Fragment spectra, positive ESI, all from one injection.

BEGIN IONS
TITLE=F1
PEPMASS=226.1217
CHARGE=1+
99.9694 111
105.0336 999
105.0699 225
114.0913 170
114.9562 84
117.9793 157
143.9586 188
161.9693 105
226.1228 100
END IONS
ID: Ion formula C15H16NO+; adduct and structure open. (p = 1.00). It comes off at 8.9 min.
Peak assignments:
  105.0336: C7H5O+
  105.0699: C8H9+
  226.1228: C15H16NO+ (precursor)

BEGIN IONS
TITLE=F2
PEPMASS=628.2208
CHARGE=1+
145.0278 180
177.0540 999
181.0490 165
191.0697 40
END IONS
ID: Likely formula C28H34O15 ([M+NH4]+, ion C28H38NO15+). (p = 0.93). It comes off at 8.1 min.
Peak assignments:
  145.0278: C9H5O2+
  177.0540: C10H9O3+
  181.0490: C9H9O4+
  191.0697: C11H11O3+

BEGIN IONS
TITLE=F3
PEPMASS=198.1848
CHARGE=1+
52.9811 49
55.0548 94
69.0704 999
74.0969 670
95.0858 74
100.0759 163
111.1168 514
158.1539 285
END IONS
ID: Ion formula C12H24NO+; adduct and structure open. (p = 0.97). It comes off at 14.0 min.
Peak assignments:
  55.0548: C4H7+
  69.0704: C5H9+
  74.0969: C4H12N+
  95.0858: C7H11+
  100.0759: C5H10NO+
  111.1168: C8H15+
  158.1539: C9H20NO+

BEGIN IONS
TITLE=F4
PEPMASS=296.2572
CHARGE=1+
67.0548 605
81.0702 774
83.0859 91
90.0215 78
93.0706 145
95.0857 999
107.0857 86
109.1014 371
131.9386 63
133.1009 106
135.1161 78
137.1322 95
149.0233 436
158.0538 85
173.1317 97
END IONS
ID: Ion formula C18H34NO2+; adduct and structure open. Likely class: Fatty Acyls. (p = 1.00). It comes off at 9.8 min.
Peak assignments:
  67.0548: C5H7+
  81.0702: C6H9+
  83.0859: C6H11+
  93.0706: C7H9+
  95.0857: C7H11+
  107.0857: C8H11+
  109.1014: C8H13+
  133.1009: C10H13+
  135.1161: C10H15+
  137.1322: C10H17+

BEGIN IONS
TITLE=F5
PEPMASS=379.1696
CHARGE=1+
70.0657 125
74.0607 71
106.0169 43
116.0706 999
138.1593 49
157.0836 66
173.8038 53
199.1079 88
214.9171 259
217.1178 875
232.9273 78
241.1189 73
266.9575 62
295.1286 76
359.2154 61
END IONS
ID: Ion formula C15H27N2O9+; adduct and structure open. (p = 0.95). It comes off at 1.4 min.
Peak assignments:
  70.0657: C4H8N+
  74.0607: C3H8NO+
  116.0706: C5H10NO2+
  199.1079: C9H15N2O3+
  217.1178: C9H17N2O4+
  241.1189: C11H17N2O4+
  295.1286: C14H19N2O5+

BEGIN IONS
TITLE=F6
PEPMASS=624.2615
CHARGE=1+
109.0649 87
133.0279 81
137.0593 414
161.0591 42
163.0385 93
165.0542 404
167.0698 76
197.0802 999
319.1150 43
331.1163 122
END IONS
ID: Likely formula C30H38O13 ([M+NH4]+, ion C30H42NO13+). (p = 0.99). It comes off at 7.7 min.
Peak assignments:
  109.0649: C7H9O+
  133.0279: C8H5O2+
  137.0593: C8H9O2+
  161.0591: C10H9O2+
  163.0385: C9H7O3+
  165.0542: C9H9O3+
  167.0698: C9H11O3+
  197.0802: C10H13O4+
  331.1163: C18H19O6+

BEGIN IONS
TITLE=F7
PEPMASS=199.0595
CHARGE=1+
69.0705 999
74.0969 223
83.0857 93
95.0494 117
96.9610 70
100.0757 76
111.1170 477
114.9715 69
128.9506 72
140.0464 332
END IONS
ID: Likely formula C9H10O5 ([M+H]+, ion C9H11O5+). (p = 0.99). It comes off at 7.6 min.
Ranked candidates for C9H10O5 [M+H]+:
  Syringic acid, COc1cc(C(=O)O)cc(OC)c1O 0.13
  3-Hydroxy-4,5-dimethoxybenzoic acid, COc1cc(C(=O)O)cc(O)c1OC 0.07
  none of these 0.80
Peak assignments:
  69.0705: C5H9+
  83.0857: C6H11+
  95.0494: C6H7O+
  140.0464: C7H8O3+•

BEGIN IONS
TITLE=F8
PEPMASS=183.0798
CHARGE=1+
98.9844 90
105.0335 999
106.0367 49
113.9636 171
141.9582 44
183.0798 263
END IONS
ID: [M+H]+ of C13H10O: Benzophenone, O=C(c1ccccc1)c1ccccc1. Likely class: Benzene and substituted derivatives. (p = 0.93). It comes off at 9.3 min.
Ranked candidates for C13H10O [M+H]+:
  Benzophenone, O=C(c1ccccc1)c1ccccc1 0.93
  none of these 0.07
Peak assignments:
  105.0335: C7H5O+ benzoyl
  183.0798: C13H11O+ (precursor)

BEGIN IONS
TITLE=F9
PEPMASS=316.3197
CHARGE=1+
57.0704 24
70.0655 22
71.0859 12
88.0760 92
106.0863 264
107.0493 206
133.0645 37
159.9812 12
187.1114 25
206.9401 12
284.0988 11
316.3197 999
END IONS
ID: Ion formula C19H42NO2+; adduct and structure open. Likely class: Fatty Acyls. (p = 0.95). It comes off at 8.2 min.
Peak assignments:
  57.0704: C4H9+
  71.0859: C5H11+
  316.3197: C19H42NO2+ (precursor)

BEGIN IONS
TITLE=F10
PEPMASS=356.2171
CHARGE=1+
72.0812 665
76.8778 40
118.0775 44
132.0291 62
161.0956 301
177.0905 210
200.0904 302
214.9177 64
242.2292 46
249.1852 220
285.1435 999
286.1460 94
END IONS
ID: Ion formula C17H30N3O5+; adduct and structure open. Another ion of the same compound would help confirm this. (p = 0.96). It comes off at 1.3 min.
Peak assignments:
  72.0812: C4H10N+
  132.0291: C4H6NO4+
  161.0956: C11H13O+
  177.0905: C11H13O2+
  200.0904: C9H14NO4+
  249.1852: C16H25O2+
  285.1435: C13H21N2O5+

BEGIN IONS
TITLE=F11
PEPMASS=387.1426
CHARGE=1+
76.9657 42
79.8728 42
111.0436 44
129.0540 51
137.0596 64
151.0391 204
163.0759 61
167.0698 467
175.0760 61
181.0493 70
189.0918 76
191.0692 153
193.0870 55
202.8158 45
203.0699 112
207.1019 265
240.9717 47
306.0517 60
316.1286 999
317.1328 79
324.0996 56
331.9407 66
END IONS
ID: Ion formula C21H23O7+; adduct and structure open. (p = 0.98). It comes off at 7.9 min.
Peak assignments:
  111.0436: C6H7O2+
  129.0540: C6H9O3+
  137.0596: C8H9O2+
  151.0391: C8H7O3+
  163.0759: C10H11O2+
  167.0698: C9H11O3+
  175.0760: C11H11O2+
  181.0493: C9H9O4+
  189.0918: C12H13O2+
  191.0692: C11H11O3+
  203.0699: C12H11O3+
  207.1019: C12H15O3+
  316.1286: C18H20O5+•

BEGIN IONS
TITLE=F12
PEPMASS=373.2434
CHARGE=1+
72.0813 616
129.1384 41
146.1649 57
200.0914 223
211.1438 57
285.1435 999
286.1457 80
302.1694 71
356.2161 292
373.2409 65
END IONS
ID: Likely formula C17H32N4O5 ([M+H]+, ion C17H33N4O5+). (p = 0.99). It comes off at 1.3 min.
Ranked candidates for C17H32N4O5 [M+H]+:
  Kojistatin A, CCC(C)C(NC(=O)C1OC1C(=O)O)C(=O)NCCCCNCCCN 0.19
  CC(C)CC(NC(=O)C1OC1C(=O)O)C(=O)N(CCCN)CCCCN 0.10
  CCC(C)C(NC(=O)C1OC1C(=O)O)C(=O)NCCCNCCCCN (in silico) 0.06
  none of these 0.65
Peak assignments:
  72.0813: C4H10N+
  129.1384: C7H17N2+
  146.1649: C7H20N3+
  200.0914: C9H14NO4+
  211.1438: C11H19N2O2+
  285.1435: C13H21N2O5+
  302.1694: C13H24N3O5+
  356.2161: C17H30N3O5+
  373.2409: C17H33N4O5+ (precursor)

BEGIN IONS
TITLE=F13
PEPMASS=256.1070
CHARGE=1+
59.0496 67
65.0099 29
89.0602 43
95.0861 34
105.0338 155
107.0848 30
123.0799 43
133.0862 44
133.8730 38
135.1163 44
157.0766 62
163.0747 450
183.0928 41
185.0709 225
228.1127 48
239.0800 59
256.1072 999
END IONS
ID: Ion formula C14H14N3O2+; adduct and structure open. (p = 1.00). It comes off at 8.5 min.
Peak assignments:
  59.0496: C3H7O+
  105.0338: C7H5O+
  107.0848: C8H11+
  123.0799: C8H11O+
  157.0766: C10H9N2+
  163.0747: C10H11O2+
  185.0709: C11H9N2O+
  228.1127: C13H14N3O+
  239.0800: C14H11N2O2+
  256.1072: C14H14N3O2+ (precursor)

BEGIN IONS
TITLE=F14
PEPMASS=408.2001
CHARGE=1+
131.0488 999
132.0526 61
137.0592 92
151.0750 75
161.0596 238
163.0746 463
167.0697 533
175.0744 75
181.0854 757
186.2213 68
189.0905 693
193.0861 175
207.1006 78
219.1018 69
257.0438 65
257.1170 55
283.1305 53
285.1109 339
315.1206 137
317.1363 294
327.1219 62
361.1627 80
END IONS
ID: Likely formula C21H26O7 ([M+NH4]+, ion C21H30NO7+). (p = 0.96). It comes off at 8.0 min.
Peak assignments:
  131.0488: C9H7O+
  137.0592: C8H9O2+
  151.0750: C9H11O2+
  161.0596: C10H9O2+
  163.0746: C10H11O2+
  167.0697: C9H11O3+
  175.0744: C11H11O2+
  181.0854: C10H13O3+
  189.0905: C12H13O2+
  193.0861: C11H13O3+
  207.1006: C12H15O3+
  219.1018: C13H15O3+
  257.1170: C16H17O3+
  315.1206: C18H19O5+
  317.1363: C18H21O5+
  327.1219: C19H19O5+
  361.1627: C20H25O6+

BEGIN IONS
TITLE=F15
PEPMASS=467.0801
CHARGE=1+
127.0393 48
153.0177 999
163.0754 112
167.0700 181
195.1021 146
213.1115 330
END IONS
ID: Ion formula C20H19O13+; adduct and structure open. Likely class: Benzene and substituted derivatives. (p = 0.92). It comes off at 7.2 min.
Peak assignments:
  127.0393: C6H7O3+
  153.0177: C7H5O4+
  163.0754: C10H11O2+
  167.0700: C9H11O3+

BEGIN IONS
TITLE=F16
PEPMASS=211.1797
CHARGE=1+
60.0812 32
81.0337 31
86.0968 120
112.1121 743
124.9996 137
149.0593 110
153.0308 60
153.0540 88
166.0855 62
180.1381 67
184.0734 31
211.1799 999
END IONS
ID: Ion formula C12H23N2O+; adduct and structure open. (p = 0.93). It comes off at 1.6 min.
Peak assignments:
  60.0812: C3H10N+
  81.0337: C5H5O+
  86.0968: C5H12N+
  112.1121: C7H14N+
  180.1381: C11H18NO+
  211.1799: C12H23N2O+ (precursor)

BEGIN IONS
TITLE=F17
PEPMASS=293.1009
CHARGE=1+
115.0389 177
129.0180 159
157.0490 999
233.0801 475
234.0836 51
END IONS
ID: Likely formula C15H16O6 ([M+H]+, ion C15H17O6+). (p = 0.96). It comes off at 8.6 min.
Peak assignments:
  115.0389: C5H7O3+
  129.0180: C5H5O4+
  157.0490: C7H9O4+
  233.0801: C13H13O4+

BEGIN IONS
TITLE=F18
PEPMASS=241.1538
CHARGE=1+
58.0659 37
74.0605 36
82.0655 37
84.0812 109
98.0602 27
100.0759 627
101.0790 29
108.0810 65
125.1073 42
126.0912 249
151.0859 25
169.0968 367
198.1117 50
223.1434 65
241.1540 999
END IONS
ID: Ion formula C12H21N2O3+; adduct and structure open. (p = 0.99). It comes off at 1.4 min.
Peak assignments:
  58.0659: C3H8N+
  74.0605: C3H8NO+
  82.0655: C5H8N+
  84.0812: C5H10N+
  98.0602: C5H8NO+
  100.0759: C5H10NO+
  108.0810: C7H10N+
  125.1073: C7H13N2+
  126.0912: C7H12NO+
  151.0859: C8H11N2O+
  169.0968: C8H13N2O2+
  198.1117: C10H16NO3+
  223.1434: C12H19N2O2+
  241.1540: C12H21N2O3+ (precursor)

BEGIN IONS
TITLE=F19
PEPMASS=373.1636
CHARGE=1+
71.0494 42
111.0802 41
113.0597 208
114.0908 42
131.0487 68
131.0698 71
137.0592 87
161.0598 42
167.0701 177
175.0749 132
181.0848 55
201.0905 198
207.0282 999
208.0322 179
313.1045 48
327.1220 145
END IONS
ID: Ion formula C21H25O6+; adduct and structure open. (p = 0.94). It comes off at 8.1 min.
Peak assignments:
  71.0494: C4H7O+
  111.0802: C7H11O+
  113.0597: C6H9O2+
  131.0487: C9H7O+
  131.0698: C6H11O3+
  137.0592: C8H9O2+
  161.0598: C10H9O2+
  167.0701: C9H11O3+
  175.0749: C11H11O2+
  181.0848: C10H13O3+
  201.0905: C13H13O2+
  207.0282: C10H7O5+
  327.1220: C19H19O5+

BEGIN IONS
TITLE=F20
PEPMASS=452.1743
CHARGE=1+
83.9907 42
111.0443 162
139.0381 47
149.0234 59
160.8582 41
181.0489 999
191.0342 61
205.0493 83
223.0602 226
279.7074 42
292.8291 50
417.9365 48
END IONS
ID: Likely formula C18H26O12 ([M+NH4]+, ion C18H30NO12+). (p = 0.97). It comes off at 6.8 min.
Ranked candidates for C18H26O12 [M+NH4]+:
  COC(=O)CC1C(C(=O)OC)=COC(OC2OC(CO)C(O)C(O)C2O)C1=CCO 0.35
  none of these 0.65
Peak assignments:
  111.0443: C6H7O2+
  139.0381: C7H7O3+
  149.0234: C8H5O3+
  181.0489: C9H9O4+
  191.0342: C10H7O4+
  205.0493: C11H9O4+
  223.0602: C11H11O5+

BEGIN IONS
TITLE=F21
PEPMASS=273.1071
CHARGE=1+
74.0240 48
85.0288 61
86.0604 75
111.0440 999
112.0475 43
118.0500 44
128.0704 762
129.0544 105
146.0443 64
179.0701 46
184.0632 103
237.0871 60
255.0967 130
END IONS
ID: Likely formula C11H16N2O6 ([M+H]+, ion C11H17N2O6+). Likely class: Carboxylic acids and derivatives. (p = 0.75). It comes off at 1.6 min.
Peak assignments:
  74.0240: C2H4NO2+
  85.0288: C4H5O2+
  86.0604: C4H8NO+
  111.0440: C6H7O2+
  118.0500: C4H8NO3+
  128.0704: C6H10NO2+
  129.0544: C6H9O3+
  146.0443: C5H8NO4+
  179.0701: C10H11O3+
  184.0632: C11H8N2O+•
  237.0871: C11H13N2O4+
  255.0967: C11H15N2O5+

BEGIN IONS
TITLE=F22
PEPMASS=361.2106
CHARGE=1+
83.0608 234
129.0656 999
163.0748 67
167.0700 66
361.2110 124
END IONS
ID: Ion formula C20H29N2O4+; adduct and structure open. (p = 0.96). It comes off at 7.5 min.
Peak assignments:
  83.0608: C4H7N2+
  129.0656: C5H9N2O2+
  163.0748: C10H11O2+
  167.0700: C9H11O3+
  361.2110: C20H29N2O4+ (precursor)

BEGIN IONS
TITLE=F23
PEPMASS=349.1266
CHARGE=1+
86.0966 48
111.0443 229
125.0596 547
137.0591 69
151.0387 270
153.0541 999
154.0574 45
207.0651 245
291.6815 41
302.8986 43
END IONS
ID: Likely formula C18H20O7 ([M+H]+, ion C18H21O7+). (p = 0.83). It comes off at 7.8 min.
Ranked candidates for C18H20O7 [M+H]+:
  COc1cc(C(O)C(CO)Oc2ccc(C=O)cc2OC)ccc1O 0.16
  COc1cc(C2Oc3cc(CO)cc(OC)c3OC2CO)ccc1O 0.05
  none of these 0.79
Peak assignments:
  111.0443: C6H7O2+
  125.0596: C7H9O2+
  137.0591: C8H9O2+
  151.0387: C8H7O3+
  153.0541: C8H9O3+
  207.0651: C11H11O4+

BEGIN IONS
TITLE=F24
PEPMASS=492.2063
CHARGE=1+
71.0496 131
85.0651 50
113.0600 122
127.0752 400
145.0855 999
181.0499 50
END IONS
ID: Likely formula C21H30O12 ([M+NH4]+, ion C21H34NO12+). (p = 0.96). It comes off at 7.9 min.
Peak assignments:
  71.0496: C4H7O+
  85.0651: C5H9O+
  113.0600: C6H9O2+
  127.0752: C7H11O2+
  145.0855: C7H13O3+
  181.0499: C9H9O4+

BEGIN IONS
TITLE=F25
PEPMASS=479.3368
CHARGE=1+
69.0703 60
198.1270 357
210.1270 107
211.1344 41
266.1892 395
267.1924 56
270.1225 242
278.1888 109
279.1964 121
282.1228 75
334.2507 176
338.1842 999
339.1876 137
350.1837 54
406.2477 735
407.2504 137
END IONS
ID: Likely formula C29H39N3O2 ([M+NH4]+, ion C29H43N4O2+). (p = 0.94). It comes off at 9.8 min.
Ranked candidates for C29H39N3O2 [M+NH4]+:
  echinulin, C=CC(C)(C)c1[nH]c2c(CC=C(C)C)cc(CC=C(C)C)cc2c1CC1N=C(O)C(C)N=C1O 0.16
  none of these 0.84
Peak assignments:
  69.0703: C5H9+
  198.1270: C14H16N+
  210.1270: C15H16N+
  266.1892: C19H24N+
  270.1225: C15H16N3O2+
  278.1888: C20H24N+
  279.1964: C20H25N+•
  282.1228: C16H16N3O2+
  334.2507: C24H32N+
  338.1842: C20H24N3O2+
  406.2477: C25H32N3O2+

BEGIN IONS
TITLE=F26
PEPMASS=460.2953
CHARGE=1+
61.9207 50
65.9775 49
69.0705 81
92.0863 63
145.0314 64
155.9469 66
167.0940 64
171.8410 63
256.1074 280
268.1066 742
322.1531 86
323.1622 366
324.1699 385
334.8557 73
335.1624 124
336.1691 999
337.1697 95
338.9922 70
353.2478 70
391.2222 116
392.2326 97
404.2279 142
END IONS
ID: Likely formula C29H37N3O2 ([M+H]+, ion C29H38N3O2+). (p = 0.95). It comes off at 10.1 min.
Ranked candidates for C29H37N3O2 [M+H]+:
  Dehydroechinulin, C=CC(C)(C)c1[nH]c2c(CC=C(C)C)cc(CC=C(C)C)cc2c1C=C1NC(=O)C(C)NC1=O 0.14
  Cristatin A, C=CC(C)(C)c1[nH]c2c(CC=C(C)C)c(CC=C(C)C)ccc2c1C=C1NC(=O)C(C)NC1=O 0.09
  Dehydrovariecolorin L, C=CC(C)(C)c1[nH]c2ccc(CC=C(C)C)c(CC=C(C)C)c2c1C=C1NC(=O)C(C)NC1=O 0.08
  none of these 0.69
Peak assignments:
  69.0705: C5H9+
  256.1074: C14H14N3O2+
  268.1066: C15H14N3O2+
  322.1531: C19H20N3O2+
  323.1622: C19H21N3O2+•
  324.1699: C19H22N3O2+
  335.1624: C20H21N3O2+•
  336.1691: C20H22N3O2+
  353.2478: C24H33O2+
  392.2326: C24H30N3O2+

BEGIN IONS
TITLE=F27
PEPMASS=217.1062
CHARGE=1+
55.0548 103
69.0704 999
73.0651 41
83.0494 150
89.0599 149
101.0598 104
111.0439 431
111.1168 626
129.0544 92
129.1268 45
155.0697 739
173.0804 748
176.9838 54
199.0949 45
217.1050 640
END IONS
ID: Best formula C9H14N4O as [M+Na]+; not identified further. It comes off at 3.1 min.
Peak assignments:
  55.0548: C4H7+
  69.0704: C5H9+
  73.0651: C4H9O+
  83.0494: C5H7O+
  173.0804: C7H10N4Na+
  199.0949: C9H12N4Na+
  217.1050: C9H14N4NaO+ (precursor)

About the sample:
The study covers: Bacteria, Fungi
Acquired on: Q Exactive Plus
Setting: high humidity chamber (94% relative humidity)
Material: building material coupon swab
Data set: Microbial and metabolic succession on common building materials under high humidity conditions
